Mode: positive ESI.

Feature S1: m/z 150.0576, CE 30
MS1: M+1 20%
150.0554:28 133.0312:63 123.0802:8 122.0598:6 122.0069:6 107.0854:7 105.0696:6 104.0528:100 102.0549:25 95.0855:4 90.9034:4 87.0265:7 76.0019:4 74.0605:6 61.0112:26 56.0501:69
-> Neutral formula C5H11NO2S ([M+H]+); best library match Methionine, SMILES CSCCC(N)C(=O)O. A positional isomer or stereoisomer could give the same spectrum. RT = 166 s.
Peaks: m/z 133.0312 C5H9O2S+ loss of NH3 | m/z 104.0528 C4H10NS+ loss of CH2O2 | m/z 102.0549 C4H8NO2+ loss of CH4S | m/z 87.0265 C4H7S+ loss of CH5NO2 | m/z 74.0605 C3H8NO+ loss of C2H4OS | m/z 61.0112 C2H5S+ loss of C3H7NO2 | m/z 56.0501 C3H6N+ loss of C2H6O2S

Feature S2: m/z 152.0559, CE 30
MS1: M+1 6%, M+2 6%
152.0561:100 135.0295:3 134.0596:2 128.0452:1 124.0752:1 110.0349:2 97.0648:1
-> The ion is C5H6N5O+. (p = 0.99). RT = 168 s.
Peaks: m/z 152.0561 precursor | m/z 135.0295 C5H3N4O+ loss of NH3 | m/z 110.0349 C4H4N3O+ loss of CH2N2

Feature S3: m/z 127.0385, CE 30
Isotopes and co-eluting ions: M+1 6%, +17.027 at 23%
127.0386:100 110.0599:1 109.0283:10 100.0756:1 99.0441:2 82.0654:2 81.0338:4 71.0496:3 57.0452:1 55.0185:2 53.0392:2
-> The ion is C6H7O3+. (p = 1.00). RT = 168 s.
Peaks: m/z 127.0386 precursor | m/z 109.0283 C6H5O2+ loss of H2O | m/z 99.0441 C5H7O2+ loss of CO | m/z 81.0338 C5H5O+ loss of CH2O2 | m/z 71.0496 C4H7O+ loss of C2O2 | m/z 55.0185 C3H3O+ loss of C3H4O2 | m/z 53.0392 C4H5+ loss of C2H2O3

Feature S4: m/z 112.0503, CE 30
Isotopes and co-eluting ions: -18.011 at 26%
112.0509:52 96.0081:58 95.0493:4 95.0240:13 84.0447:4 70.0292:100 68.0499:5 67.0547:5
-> Likely formula C4H5N3O ([M+H]+, ion C4H6N3O+). (p = 0.96). RT = 169 s.
Peaks: m/z 112.0509 precursor | m/z 95.0240 C4H3N2O+ loss of NH3 | m/z 70.0292 C3H4NO+ loss of CH2N2
Chance of each structure for C4H5N3O [M+H]+: Isocytosine, Nc1nc(=O)cc[nH]1 34% | Cytosine, N=c1ccnc(O)[nH]1 13% | 1,3-dihydro-1,3,5-triazepin-2-one, O=C1NC=CN=CN1 7% | other 46%

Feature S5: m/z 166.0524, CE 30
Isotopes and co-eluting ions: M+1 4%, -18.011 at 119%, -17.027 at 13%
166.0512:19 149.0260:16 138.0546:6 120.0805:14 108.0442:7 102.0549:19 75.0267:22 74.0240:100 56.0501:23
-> [M+H]+, C5H11NO3S, C(N)(CCS(C)=O)C(=O)O, Methionine sulfoxide [level 2] Regioisomers cannot be ruled out by MS2. RT = 169 s.
Peaks: m/z 166.0512 precursor | m/z 149.0260 C5H9O3S+ loss of NH3 | m/z 102.0549 C4H8NO2+ (piece *CCC(N)C(=O)O) | m/z 74.0240 C2H4NO2+ loss of C3H8OS | m/z 56.0501 C3H6N+

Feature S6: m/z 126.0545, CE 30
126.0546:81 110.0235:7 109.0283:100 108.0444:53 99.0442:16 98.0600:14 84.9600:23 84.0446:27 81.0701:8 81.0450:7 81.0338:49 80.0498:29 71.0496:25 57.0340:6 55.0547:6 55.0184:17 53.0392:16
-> The ion is C6H8NO2+. May be an in-source fragment. (p = 0.99). RT = 169 s.
Peaks: m/z 126.0546 precursor | m/z 110.0235 C5H4NO2+ loss of CH4 | m/z 109.0283 C6H5O2+ loss of NH3 | m/z 108.0444 C6H6NO+ loss of H2O | m/z 99.0442 C5H7O2+ loss of HCN | m/z 98.0600 C5H8NO+ loss of CO | m/z 84.0446 C4H6NO+ loss of C2H2O | m/z 81.0338 C5H5O+ loss of CH3NO | m/z 80.0498 C5H6N+ loss of CH2O2 | m/z 71.0496 C4H7O+ loss of C2HNO | m/z 57.0340 C3H5O+ loss of C3H3NO | m/z 55.0547 C4H7+ loss of C2HNO2 | m/z 55.0184 C3H3O+ loss of C3H5NO | m/z 53.0392 C4H5+ loss of C2H3NO2

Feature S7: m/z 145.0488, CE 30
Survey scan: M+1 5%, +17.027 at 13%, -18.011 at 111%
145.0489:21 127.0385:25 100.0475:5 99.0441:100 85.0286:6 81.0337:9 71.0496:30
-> The ion is C6H9O4+. (p = 1.00). RT = 169 s.
Peaks: m/z 145.0489 precursor | m/z 127.0385 C6H7O3+ loss of H2O | m/z 99.0441 C5H7O2+ loss of CH2O2 | m/z 85.0286 C4H5O2+ loss of C2H4O2 | m/z 81.0337 C5H5O+ loss of CH2O2 + H2O | m/z 71.0496 C4H7O+ loss of C2H2O3

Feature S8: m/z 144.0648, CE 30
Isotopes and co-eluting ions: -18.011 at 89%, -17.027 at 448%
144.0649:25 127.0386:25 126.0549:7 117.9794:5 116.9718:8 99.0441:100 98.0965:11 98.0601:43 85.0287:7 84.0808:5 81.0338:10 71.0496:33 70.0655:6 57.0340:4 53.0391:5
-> The ion is C6H10NO3+. May be an in-source fragment. (p = 1.00). RT = 170 s.
Peaks: m/z 144.0649 precursor | m/z 127.0386 C6H7O3+ loss of NH3 | m/z 99.0441 C5H7O2+ loss of CH3NO | m/z 85.0287 C4H5O2+ loss of C2H5NO | m/z 81.0338 C5H5O+ loss of CH5NO2 | m/z 71.0496 C4H7O+ loss of C2H3NO2 | m/z 57.0340 C3H5O+ loss of C3H5NO2 | m/z 53.0391 C4H5+ loss of C2H5NO3

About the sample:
Sample origin: Homo sapiens
This injection: strain: RKO; method: positive mode, HSS T3 reversed phase; material: colorectal cancer cells; treatment: nicotinamide 10 mM for 6 h, then pyruvate deprivation; time: 72 h pyruvate deprivation; genotype: SIRT3 knockdown (shSIRT3)
Dataset: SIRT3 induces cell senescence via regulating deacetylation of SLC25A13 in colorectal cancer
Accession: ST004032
